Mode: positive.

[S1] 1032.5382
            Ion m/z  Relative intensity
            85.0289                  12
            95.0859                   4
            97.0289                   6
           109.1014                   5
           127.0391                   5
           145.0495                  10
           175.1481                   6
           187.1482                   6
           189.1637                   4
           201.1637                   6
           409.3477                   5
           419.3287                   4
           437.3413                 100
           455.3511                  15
Likely formula C50H78O21 ([M+NH4]+, ion C50H82NO21+). Likely class: Prenol lipids. Estimated probability 0.92. Eluted at 5.9 min.

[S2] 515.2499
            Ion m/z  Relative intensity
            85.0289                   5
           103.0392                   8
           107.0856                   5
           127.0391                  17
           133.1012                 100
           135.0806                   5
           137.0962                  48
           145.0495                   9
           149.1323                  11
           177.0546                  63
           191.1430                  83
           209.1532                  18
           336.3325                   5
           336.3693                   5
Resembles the [M+H]+ spectrum of a known compound (CC1=C(C=CC(C)OC2OC(CO)C(O)C(O)C2OC2OCC(O)(CO)C2O)C(C)(C)CC(=O)C1, m/z 503.2487); the precursor differs by +C. So [M+H]+ of C25H38O11. Treat the relationship as a lead only. Eluted at 5.1 min.

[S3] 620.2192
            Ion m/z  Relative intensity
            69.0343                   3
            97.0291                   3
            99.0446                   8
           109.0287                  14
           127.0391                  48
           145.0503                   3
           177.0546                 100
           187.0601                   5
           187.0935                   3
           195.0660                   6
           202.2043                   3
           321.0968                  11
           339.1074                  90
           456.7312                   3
Likely formula C26H34O16 ([M+NH4]+, ion C26H38NO16+). Likely class: Cinnamic acids and derivatives. Estimated probability 1.00. Eluted at 4.9 min.

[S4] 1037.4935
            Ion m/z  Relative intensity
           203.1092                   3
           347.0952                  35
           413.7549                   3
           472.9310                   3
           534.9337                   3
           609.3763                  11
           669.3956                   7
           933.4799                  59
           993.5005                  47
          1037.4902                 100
Likely formula C50H78O21 ([M+Na]+, ion C50H78NaO21+). Likely class: Prenol lipids. Estimated probability 0.96. Eluted at 5.8 min.

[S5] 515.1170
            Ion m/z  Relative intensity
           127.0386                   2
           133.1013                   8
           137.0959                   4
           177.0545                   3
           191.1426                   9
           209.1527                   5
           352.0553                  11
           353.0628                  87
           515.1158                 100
Likely formula C23H24O12 ([M+Na]+, ion C23H24NaO12+). Estimated probability 0.93. Eluted at 4.8 min.

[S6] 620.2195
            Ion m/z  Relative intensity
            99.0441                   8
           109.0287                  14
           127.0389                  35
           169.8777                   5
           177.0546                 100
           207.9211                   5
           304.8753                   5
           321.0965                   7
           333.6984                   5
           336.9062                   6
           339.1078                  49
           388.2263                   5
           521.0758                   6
Likely formula C26H34O16 ([M+NH4]+, ion C26H38NO16+). Likely class: Cinnamic acids and derivatives. Estimated probability 0.98. Eluted at 4.9 min.

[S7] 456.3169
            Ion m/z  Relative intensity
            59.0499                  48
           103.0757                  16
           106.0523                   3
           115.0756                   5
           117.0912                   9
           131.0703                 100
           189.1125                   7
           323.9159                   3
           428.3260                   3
Likely formula C21H42O9 ([M+NH4]+, ion C21H46NO9+). Likely class: Organooxygen compounds. Estimated probability 0.99. Eluted at 6.3 min.
Candidates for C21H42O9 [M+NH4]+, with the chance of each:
  CC(O)COC(C)COC(C)COC(C)COC(C)COC(C)COC(C)C(=O)O (in silico), p=0.15
  CC(O)COC(C)COC(C)COC(C)COC(C)COC(C)COCCC(=O)O, p=0.05
  something else, p=0.80

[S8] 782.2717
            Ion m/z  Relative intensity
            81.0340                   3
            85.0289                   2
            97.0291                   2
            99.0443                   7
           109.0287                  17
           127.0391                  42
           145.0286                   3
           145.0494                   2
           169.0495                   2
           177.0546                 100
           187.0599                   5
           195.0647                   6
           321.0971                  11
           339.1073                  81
Likely formula C32H44O21 ([M+NH4]+, ion C32H48NO21+). Likely class: Cinnamic acids and derivatives. Estimated probability 0.99. Eluted at 4.7 min.

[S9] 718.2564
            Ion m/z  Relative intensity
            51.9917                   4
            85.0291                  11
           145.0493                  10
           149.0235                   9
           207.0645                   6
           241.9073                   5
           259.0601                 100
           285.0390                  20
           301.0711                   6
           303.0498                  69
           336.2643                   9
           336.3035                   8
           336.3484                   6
Not annotated. Eluted at 4.9 min.

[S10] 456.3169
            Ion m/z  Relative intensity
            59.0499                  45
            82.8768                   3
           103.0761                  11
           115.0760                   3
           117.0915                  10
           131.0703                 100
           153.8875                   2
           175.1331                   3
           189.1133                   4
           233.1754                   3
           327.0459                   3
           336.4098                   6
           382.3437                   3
Likely formula C21H42O9 ([M+NH4]+, ion C21H46NO9+). Likely class: Organooxygen compounds. Estimated probability 0.99. Eluted at 6.3 min.
Candidates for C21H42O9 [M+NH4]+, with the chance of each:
  CC(O)COC(C)COC(C)COC(C)COC(C)COC(C)COC(C)C(=O)O (in silico), p=0.15
  CC(O)COC(C)COC(C)COC(C)COC(C)COC(C)COCCC(=O)O, p=0.05
  something else, p=0.80

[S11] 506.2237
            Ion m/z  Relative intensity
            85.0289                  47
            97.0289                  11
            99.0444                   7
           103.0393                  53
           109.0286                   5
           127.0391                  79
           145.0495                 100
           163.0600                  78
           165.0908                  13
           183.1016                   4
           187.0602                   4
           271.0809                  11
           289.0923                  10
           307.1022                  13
Likely formula C22H32O12 ([M+NH4]+, ion C22H36NO12+). Estimated probability 0.99. Eluted at 4.6 min.

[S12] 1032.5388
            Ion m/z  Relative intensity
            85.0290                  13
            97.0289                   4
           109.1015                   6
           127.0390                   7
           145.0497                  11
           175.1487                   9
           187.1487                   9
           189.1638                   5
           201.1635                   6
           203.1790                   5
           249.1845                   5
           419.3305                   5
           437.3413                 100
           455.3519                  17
Likely formula C50H78O21 ([M+NH4]+, ion C50H82NO21+). Likely class: Prenol lipids. Estimated probability 0.91. Eluted at 5.8 min.

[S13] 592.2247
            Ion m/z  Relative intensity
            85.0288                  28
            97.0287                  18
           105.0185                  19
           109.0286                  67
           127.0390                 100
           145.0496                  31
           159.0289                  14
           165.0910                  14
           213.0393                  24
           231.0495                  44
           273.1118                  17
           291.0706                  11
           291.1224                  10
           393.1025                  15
Likely formula C25H34O15 ([M+NH4]+, ion C25H38NO15+). Estimated probability 0.95. Eluted at 5.0 min.

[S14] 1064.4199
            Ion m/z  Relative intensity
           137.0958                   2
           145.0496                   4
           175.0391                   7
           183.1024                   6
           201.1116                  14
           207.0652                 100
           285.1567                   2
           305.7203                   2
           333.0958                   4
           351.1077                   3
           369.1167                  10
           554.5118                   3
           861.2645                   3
Not annotated. Eluted at 5.0 min.

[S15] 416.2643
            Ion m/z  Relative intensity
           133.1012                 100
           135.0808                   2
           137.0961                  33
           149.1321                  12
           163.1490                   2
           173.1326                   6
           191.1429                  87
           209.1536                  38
Tentative composition C21H38NO7+. Estimated probability 0.76. Eluted at 4.7 min.

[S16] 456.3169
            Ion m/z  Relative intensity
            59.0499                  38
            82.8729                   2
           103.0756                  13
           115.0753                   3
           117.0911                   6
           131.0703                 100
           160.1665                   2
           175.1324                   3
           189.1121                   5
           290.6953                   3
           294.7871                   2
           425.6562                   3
Likely formula C21H42O9 ([M+NH4]+, ion C21H46NO9+). Likely class: Organooxygen compounds. Estimated probability 0.99. Eluted at 6.2 min.
Candidates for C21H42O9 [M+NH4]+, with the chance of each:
  CC(O)COC(C)COC(C)COC(C)COC(C)COC(C)COC(C)C(=O)O (in silico), p=0.15
  CC(O)COC(C)COC(C)COC(C)COC(C)COC(C)COCCC(=O)O, p=0.05
  something else, p=0.80

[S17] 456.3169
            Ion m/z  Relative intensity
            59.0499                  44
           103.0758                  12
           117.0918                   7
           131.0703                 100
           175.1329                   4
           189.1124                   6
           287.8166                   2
Likely formula C21H42O9 ([M+NH4]+, ion C21H46NO9+). Estimated probability 0.99. Eluted at 6.3 min.
Candidates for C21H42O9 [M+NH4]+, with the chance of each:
  CC(O)COC(C)COC(C)COC(C)COC(C)COC(C)COC(C)C(=O)O (in silico), p=0.15
  CC(O)COC(C)COC(C)COC(C)COC(C)COC(C)COCCC(=O)O, p=0.05
  something else, p=0.80

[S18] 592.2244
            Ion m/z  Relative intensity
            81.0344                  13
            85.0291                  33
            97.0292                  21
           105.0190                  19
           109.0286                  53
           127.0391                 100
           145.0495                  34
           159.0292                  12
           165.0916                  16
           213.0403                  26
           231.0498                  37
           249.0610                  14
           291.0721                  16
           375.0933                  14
Likely formula C25H34O15 ([M+NH4]+, ion C25H38NO15+). Estimated probability 0.96. Eluted at 5.0 min.

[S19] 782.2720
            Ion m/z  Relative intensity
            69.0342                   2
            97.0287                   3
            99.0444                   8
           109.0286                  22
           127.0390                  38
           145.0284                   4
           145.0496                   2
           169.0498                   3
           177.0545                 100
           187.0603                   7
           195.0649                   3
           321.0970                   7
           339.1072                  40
Likely formula C32H44O21 ([M+NH4]+, ion C32H48NO21+). Estimated probability 0.99. Eluted at 4.7 min.

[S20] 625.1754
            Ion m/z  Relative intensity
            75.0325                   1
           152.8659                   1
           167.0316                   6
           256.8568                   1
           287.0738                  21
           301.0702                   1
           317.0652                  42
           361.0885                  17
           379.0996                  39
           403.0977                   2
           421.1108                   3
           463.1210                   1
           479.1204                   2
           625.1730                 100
Likely formula C26H34O16 ([M+Na]+, ion C26H34NaO16+). Likely class: Cinnamic acids and derivatives. Estimated probability 0.92. Eluted at 4.5 min.

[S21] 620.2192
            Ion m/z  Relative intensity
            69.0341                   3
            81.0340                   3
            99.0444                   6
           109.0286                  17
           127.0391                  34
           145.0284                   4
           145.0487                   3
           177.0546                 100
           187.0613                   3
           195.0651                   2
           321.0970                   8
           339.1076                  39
Likely formula C26H34O16 ([M+NH4]+, ion C26H38NO16+). Likely class: Cinnamic acids and derivatives. Estimated probability 1.00. Eluted at 4.9 min.

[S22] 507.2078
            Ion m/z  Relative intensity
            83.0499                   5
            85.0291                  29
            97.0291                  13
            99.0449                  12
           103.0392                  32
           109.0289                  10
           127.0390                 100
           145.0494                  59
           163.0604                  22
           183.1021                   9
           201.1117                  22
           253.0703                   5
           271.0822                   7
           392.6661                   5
Likely formula C22H34O13 ([M+H]+, ion C22H35O13+). Estimated probability 0.84. Eluted at 4.9 min.

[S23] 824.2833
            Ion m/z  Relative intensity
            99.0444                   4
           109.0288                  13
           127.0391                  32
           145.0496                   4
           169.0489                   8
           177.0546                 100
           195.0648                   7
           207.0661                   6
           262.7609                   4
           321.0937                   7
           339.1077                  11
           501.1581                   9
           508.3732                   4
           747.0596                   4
Likely formula C34H46O22 ([M+NH4]+, ion C34H50NO22+). Likely class: Carboxylic acids and derivatives. Estimated probability 0.91. Eluted at 5.0 min.

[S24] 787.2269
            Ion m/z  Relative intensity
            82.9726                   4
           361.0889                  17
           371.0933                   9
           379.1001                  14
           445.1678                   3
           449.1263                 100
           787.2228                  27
Likely formula C32H44O21 ([M+Na]+, ion C32H44NaO21+). Estimated probability 0.96. Eluted at 4.7 min.

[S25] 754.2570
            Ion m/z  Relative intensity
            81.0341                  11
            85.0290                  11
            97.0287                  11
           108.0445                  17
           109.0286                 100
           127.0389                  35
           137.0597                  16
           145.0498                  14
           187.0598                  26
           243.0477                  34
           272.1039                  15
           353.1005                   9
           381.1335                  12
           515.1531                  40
Likely formula C34H40O18 ([M+NH4]+, ion C34H44NO18+). Likely class: Lignan glycosides. Estimated probability 0.95. Eluted at 5.0 min.

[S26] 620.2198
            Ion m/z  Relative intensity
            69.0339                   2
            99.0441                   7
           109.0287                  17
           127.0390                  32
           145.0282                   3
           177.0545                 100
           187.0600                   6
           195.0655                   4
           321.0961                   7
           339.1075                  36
Likely formula C26H34O16 ([M+NH4]+, ion C26H38NO16+). Likely class: Cinnamic acids and derivatives. Estimated probability 1.00. Eluted at 4.9 min.

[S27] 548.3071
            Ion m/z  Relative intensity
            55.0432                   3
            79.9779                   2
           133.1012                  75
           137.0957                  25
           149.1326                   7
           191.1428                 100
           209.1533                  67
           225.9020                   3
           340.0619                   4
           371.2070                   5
Likely formula C26H42O11 ([M+NH4]+, ion C26H46NO11+). Likely class: Fatty Acyls. Estimated probability 0.99. Eluted at 4.5 min.

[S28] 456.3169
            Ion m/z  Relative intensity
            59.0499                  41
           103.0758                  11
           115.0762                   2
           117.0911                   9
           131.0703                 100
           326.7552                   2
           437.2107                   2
Likely formula C21H42O9 ([M+NH4]+, ion C21H46NO9+). Likely class: Organooxygen compounds. Estimated probability 0.99. Eluted at 6.3 min.
Candidates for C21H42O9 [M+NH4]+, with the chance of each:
  CC(O)COC(C)COC(C)COC(C)COC(C)COC(C)COC(C)C(=O)O (in silico), p=0.15
  CC(O)COC(C)COC(C)COC(C)COC(C)COC(C)COCCC(=O)O, p=0.05
  something else, p=0.80

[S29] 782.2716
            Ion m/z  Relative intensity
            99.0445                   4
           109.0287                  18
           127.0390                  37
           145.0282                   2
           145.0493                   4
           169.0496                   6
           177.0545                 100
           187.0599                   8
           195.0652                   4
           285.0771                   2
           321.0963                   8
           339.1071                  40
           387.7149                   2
Likely formula C32H44O21 ([M+NH4]+, ion C32H48NO21+). Likely class: Cinnamic acids and derivatives. Estimated probability 0.99. Eluted at 4.8 min.

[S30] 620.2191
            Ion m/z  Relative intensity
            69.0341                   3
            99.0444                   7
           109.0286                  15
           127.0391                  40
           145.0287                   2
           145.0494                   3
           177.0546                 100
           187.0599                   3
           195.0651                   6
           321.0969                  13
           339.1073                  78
Likely formula C26H34O16 ([M+NH4]+, ion C26H38NO16+). Likely class: Cinnamic acids and derivatives. Estimated probability 1.00. Eluted at 4.9 min.

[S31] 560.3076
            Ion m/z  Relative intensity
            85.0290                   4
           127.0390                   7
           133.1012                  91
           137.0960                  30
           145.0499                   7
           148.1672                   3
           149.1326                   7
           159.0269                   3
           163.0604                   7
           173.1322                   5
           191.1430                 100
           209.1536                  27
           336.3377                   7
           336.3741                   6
Likely formula C27H42O11 ([M+NH4]+, ion C27H46NO11+). Estimated probability 0.98. Eluted at 5.1 min.

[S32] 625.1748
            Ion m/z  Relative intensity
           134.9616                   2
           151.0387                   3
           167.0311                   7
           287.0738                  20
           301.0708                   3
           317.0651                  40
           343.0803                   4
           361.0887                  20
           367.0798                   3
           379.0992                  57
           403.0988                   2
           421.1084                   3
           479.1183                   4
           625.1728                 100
Likely formula C26H34O16 ([M+Na]+, ion C26H34NaO16+). Estimated probability 0.91. Eluted at 4.5 min.

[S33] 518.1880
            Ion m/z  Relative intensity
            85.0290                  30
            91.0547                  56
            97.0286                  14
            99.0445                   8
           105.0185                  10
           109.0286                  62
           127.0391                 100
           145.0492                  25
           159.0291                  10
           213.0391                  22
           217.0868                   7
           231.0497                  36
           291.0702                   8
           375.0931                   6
Likely formula C22H28O13 ([M+NH4]+, ion C22H32NO13+). Estimated probability 0.98. Eluted at 5.1 min.

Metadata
Species: Aechmea nudicaulis
MS platform: Orbitrap Fusion
Material: leaf
Setting: botanical garden, adult live plants
Dataset: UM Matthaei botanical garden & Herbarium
Tags: Plant peptides
